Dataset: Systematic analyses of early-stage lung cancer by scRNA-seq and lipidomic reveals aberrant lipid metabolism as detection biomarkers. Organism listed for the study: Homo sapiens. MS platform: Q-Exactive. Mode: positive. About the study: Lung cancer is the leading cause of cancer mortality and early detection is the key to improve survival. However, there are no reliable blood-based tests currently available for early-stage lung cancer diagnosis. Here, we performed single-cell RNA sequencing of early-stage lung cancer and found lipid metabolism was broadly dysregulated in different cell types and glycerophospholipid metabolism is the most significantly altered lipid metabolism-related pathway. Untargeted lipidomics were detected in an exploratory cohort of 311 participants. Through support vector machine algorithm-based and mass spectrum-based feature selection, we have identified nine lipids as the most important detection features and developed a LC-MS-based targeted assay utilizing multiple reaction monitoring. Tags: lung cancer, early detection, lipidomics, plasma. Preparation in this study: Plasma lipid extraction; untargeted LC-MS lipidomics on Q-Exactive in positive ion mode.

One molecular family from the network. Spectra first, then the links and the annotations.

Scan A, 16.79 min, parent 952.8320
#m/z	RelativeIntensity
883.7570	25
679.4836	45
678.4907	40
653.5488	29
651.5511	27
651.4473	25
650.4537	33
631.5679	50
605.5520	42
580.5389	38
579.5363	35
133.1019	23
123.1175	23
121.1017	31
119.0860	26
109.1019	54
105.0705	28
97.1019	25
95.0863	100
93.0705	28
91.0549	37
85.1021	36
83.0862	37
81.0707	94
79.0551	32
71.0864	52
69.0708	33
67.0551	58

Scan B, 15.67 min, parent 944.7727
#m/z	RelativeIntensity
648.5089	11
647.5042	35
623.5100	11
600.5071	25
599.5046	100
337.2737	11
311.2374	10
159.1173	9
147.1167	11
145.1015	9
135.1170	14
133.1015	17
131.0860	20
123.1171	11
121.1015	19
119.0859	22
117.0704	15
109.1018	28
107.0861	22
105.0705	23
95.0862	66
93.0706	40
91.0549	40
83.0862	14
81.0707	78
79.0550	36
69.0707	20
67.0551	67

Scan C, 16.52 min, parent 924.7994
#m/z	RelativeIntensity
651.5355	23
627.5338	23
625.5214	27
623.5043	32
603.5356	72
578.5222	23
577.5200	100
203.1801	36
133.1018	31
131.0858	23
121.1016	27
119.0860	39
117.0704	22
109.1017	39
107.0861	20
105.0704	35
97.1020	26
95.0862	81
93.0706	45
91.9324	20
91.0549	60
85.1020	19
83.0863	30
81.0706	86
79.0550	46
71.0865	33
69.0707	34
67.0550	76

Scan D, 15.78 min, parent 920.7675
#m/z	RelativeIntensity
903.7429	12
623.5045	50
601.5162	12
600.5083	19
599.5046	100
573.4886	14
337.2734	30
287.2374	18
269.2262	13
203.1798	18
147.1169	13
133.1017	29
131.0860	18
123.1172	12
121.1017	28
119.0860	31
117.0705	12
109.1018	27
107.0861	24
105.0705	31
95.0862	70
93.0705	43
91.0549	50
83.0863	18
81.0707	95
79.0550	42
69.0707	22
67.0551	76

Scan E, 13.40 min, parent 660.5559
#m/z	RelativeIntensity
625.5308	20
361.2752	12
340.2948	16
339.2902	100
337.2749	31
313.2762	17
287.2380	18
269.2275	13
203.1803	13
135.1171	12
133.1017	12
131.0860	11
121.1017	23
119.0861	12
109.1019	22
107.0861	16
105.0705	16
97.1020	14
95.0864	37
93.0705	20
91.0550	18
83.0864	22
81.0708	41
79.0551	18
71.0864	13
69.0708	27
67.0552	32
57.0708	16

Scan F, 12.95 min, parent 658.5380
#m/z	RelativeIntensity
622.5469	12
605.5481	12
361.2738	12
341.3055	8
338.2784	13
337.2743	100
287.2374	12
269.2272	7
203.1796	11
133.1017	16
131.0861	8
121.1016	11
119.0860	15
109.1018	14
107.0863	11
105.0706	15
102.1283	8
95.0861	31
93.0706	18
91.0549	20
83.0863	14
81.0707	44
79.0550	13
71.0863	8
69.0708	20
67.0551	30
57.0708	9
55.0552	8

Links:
B vs D: delta m/z 24.0052, +C2
D vs E: delta m/z 260.2115, +C18H28O
D vs F: delta m/z 262.2295, +C18H30O
C vs D: delta m/z 4.0319, +H4
A vs E: delta m/z 292.2761, +C20H36O

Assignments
B: triacylglycerol; TG 58:10; C61H98O6; [M+NH4]+.
D: Level 3: TG 56:8 | C59H98O6 | [M+NH4]+.
E: Ion formula C41H74NO5+; adduct and structure open. Estimated probability 1.00.
F: Ion formula C41H72NO5+; adduct and structure open. Likely class: Glycerolipids.
C: Ion formula C59H106NO6+; adduct and structure open.
A: Ion formula C61H110NO6+; adduct and structure open. Likely class: Glycerolipids.
